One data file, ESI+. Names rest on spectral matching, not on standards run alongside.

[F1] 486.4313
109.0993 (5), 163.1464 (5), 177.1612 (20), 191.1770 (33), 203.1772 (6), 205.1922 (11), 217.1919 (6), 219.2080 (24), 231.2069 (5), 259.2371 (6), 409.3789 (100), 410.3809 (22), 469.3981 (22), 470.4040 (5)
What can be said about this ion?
Ion C32H56NO2+, likely [M+NH4]+ of C32H52O2; structure open. Likely class: Prenol lipids. Confidence 0.94. It comes off at 19.4 min.
Candidates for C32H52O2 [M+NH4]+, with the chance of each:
  lupeol acetate, C=C(C)C1CCC2(C)CCC3(C)C(CCC4C5(C)CCC(OC(C)=O)C(C)(C)C5CCC43C)C12 (0.19)
  taraxasterol acetate, C=C1CCC2(C)CCC3(C)C(CCC4C5(C)CCC(OC(C)=O)C(C)(C)C5CCC43C)C2C1C (0.12)
  Germanicol acetate, CC(=O)OC1CCC2(C)C(CCC3(C)C2CCC2C4=CC(C)(C)CCC4(C)CCC23C)C1(C)C (0.09)
  something else (0.60)
Peak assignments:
  109.0993 C8H13+
  163.1464 C12H19+
  191.1770 C14H23+
  203.1772 C15H23+
  219.2080 C16H27+
  409.3789 C30H49+
  469.3981 C32H53O2+

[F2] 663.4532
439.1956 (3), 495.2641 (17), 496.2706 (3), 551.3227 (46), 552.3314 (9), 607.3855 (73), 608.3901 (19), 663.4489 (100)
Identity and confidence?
Composition C42H64O4P+; not identified further. Likely class: Organic phosphoric acids and derivatives. Confidence 0.99. It comes off at 19.4 min.
Peak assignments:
  495.2641 C30H40O4P+
  551.3227 C34H48O4P+
  607.3855 C38H56O4P+
  663.4489 precursor

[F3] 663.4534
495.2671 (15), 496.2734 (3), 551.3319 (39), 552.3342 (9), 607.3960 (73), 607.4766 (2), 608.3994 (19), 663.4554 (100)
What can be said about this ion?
Level 3: C42H63O4P | [M+H]+ | Tris(2,4-di-tert-butylphenyl)phosphate or isomer | CC(C)(C)c1ccc(OP(=O)(Oc2ccc(C(C)(C)C)cc2C(C)(C)C)Oc2ccc(C(C)(C)C)cc2C(C)(C)C)c(C(C)(C)C)c1. It comes off at 19.5 min.
Peak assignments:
  495.2671 C30H40O4P+
  551.3319 C34H48O4P+
  607.3960 C38H56O4P+
  663.4554 precursor

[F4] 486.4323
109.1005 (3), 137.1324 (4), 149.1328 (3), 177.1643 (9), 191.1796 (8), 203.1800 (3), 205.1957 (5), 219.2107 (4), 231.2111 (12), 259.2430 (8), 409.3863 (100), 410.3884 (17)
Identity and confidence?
Ion C32H56NO2+, likely [M+NH4]+ of C32H52O2; structure open. Likely class: Prenol lipids. Confidence 0.93. It comes off at 19.6 min.
Candidates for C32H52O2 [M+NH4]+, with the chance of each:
  lupeol acetate, C=C(C)C1CCC2(C)CCC3(C)C(CCC4C5(C)CCC(OC(C)=O)C(C)(C)C5CCC43C)C12 (0.19)
  taraxasterol acetate, C=C1CCC2(C)CCC3(C)C(CCC4C5(C)CCC(OC(C)=O)C(C)(C)C5CCC43C)C2C1C (0.12)
  Germanicol acetate, CC(=O)OC1CCC2(C)C(CCC3(C)C2CCC2C4=CC(C)(C)CCC4(C)CCC23C)C1(C)C (0.09)
  something else (0.60)
Peak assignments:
  137.1324 C10H17+
  177.1643 C13H21+
  191.1796 C14H23+
  205.1957 C15H25+
  219.2107 C16H27+
  231.2111 C17H27+
  259.2430 C19H31+
  409.3863 C30H49+

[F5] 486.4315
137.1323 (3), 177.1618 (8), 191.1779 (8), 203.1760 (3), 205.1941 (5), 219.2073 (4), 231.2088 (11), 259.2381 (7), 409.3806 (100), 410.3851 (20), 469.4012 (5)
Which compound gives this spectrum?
Ion C32H56NO2+, likely [M+NH4]+ of C32H52O2; structure open. Likely class: Prenol lipids. Confidence 0.93. It comes off at 19.6 min.
Candidates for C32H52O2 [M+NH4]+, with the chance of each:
  lupeol acetate, C=C(C)C1CCC2(C)CCC3(C)C(CCC4C5(C)CCC(OC(C)=O)C(C)(C)C5CCC43C)C12 (0.19)
  taraxasterol acetate, C=C1CCC2(C)CCC3(C)C(CCC4C5(C)CCC(OC(C)=O)C(C)(C)C5CCC43C)C2C1C (0.12)
  Germanicol acetate, CC(=O)OC1CCC2(C)C(CCC3(C)C2CCC2C4=CC(C)(C)CCC4(C)CCC23C)C1(C)C (0.09)
  something else (0.60)
Peak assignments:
  177.1618 C13H21+
  191.1779 C14H23+
  205.1941 C15H25+
  231.2088 C17H27+
  409.3806 C30H49+
  469.4012 C32H53O2+

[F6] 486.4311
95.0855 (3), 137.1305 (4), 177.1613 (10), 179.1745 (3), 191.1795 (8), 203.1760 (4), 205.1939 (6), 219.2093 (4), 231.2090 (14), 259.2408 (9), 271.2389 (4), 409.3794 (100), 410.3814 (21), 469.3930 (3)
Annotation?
Ion C32H56NO2+, likely [M+NH4]+ of C32H52O2; structure open. Likely class: Prenol lipids. Confidence 0.92. It comes off at 19.7 min.
Candidates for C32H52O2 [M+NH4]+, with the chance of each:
  lupeol acetate, C=C(C)C1CCC2(C)CCC3(C)C(CCC4C5(C)CCC(OC(C)=O)C(C)(C)C5CCC43C)C12 (0.19)
  taraxasterol acetate, C=C1CCC2(C)CCC3(C)C(CCC4C5(C)CCC(OC(C)=O)C(C)(C)C5CCC43C)C2C1C (0.12)
  Germanicol acetate, CC(=O)OC1CCC2(C)C(CCC3(C)C2CCC2C4=CC(C)(C)CCC4(C)CCC23C)C1(C)C (0.09)
  something else (0.60)
Peak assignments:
  177.1613 C13H21+
  191.1795 C14H23+
  205.1939 C15H25+
  219.2093 C16H27+
  231.2090 C17H27+
  259.2408 C19H31+
  271.2389 C20H31+
  409.3794 C30H49+

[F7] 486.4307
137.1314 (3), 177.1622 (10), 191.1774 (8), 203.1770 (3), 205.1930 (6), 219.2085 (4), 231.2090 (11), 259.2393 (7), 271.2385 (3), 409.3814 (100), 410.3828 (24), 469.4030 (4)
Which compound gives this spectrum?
Ion C32H56NO2+, likely [M+NH4]+ of C32H52O2; structure open. Likely class: Prenol lipids. Confidence 0.93. It comes off at 19.7 min.
Candidates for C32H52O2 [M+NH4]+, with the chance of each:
  lupeol acetate, C=C(C)C1CCC2(C)CCC3(C)C(CCC4C5(C)CCC(OC(C)=O)C(C)(C)C5CCC43C)C12 (0.19)
  taraxasterol acetate, C=C1CCC2(C)CCC3(C)C(CCC4C5(C)CCC(OC(C)=O)C(C)(C)C5CCC43C)C2C1C (0.12)
  Germanicol acetate, CC(=O)OC1CCC2(C)C(CCC3(C)C2CCC2C4=CC(C)(C)CCC4(C)CCC23C)C1(C)C (0.09)
  something else (0.60)
Peak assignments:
  177.1622 C13H21+
  191.1774 C14H23+
  205.1930 C15H25+
  231.2090 C17H27+
  259.2393 C19H31+
  409.3814 C30H49+
  469.4030 C32H53O2+

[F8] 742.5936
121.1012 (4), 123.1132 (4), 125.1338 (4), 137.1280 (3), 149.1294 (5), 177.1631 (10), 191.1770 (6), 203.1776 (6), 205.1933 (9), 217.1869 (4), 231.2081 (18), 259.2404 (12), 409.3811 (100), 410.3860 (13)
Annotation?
Unknown. It comes off at 19.7 min.

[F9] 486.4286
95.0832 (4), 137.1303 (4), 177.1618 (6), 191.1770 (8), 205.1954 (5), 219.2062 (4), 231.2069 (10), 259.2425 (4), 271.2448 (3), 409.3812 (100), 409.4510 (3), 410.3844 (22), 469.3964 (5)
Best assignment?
Ion C32H56NO2+, likely [M+NH4]+ of C32H52O2; structure open. Likely class: Prenol lipids. Confidence 0.93. It comes off at 19.7 min.
Candidates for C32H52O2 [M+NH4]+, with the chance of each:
  lupeol acetate, C=C(C)C1CCC2(C)CCC3(C)C(CCC4C5(C)CCC(OC(C)=O)C(C)(C)C5CCC43C)C12 (0.19)
  taraxasterol acetate, C=C1CCC2(C)CCC3(C)C(CCC4C5(C)CCC(OC(C)=O)C(C)(C)C5CCC43C)C2C1C (0.12)
  Germanicol acetate, CC(=O)OC1CCC2(C)C(CCC3(C)C2CCC2C4=CC(C)(C)CCC4(C)CCC23C)C1(C)C (0.09)
  something else (0.60)
Peak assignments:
  177.1618 C13H21+
  191.1770 C14H23+
  205.1954 C15H25+
  259.2425 C19H31+
  409.3812 C30H49+

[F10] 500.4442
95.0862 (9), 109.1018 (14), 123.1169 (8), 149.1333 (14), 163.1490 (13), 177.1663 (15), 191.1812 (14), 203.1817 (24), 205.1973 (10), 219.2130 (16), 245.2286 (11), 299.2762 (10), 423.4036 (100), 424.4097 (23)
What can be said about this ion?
Composition C33H58NO2+; not identified further. Confidence 0.98. It comes off at 19.9 min.
Peak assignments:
  95.0862 C7H11+
  109.1018 C8H13+
  123.1169 C9H15+
  163.1490 C12H19+
  191.1812 C14H23+
  245.2286 C18H29+
  299.2762 C22H35+

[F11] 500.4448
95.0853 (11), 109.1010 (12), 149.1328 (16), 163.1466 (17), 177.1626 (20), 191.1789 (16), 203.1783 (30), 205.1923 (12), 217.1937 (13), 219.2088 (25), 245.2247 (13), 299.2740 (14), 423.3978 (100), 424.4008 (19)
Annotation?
Composition C33H58NO2+; not identified further. Confidence 0.98. It comes off at 19.9 min.
Peak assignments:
  95.0853 C7H11+
  109.1010 C8H13+
  163.1466 C12H19+
  177.1626 C13H21+
  191.1789 C14H23+
  203.1783 C15H23+
  205.1923 C15H25+
  217.1937 C16H25+
  219.2088 C16H27+
  245.2247 C18H29+
  299.2740 C22H35+
  423.3978 C31H51+

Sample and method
Organism or sample type: Euphorbia milii
Instrument: Maxis II q-TOF
Preparation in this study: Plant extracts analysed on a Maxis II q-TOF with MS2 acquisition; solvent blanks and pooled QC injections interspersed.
Title: Various plant parts
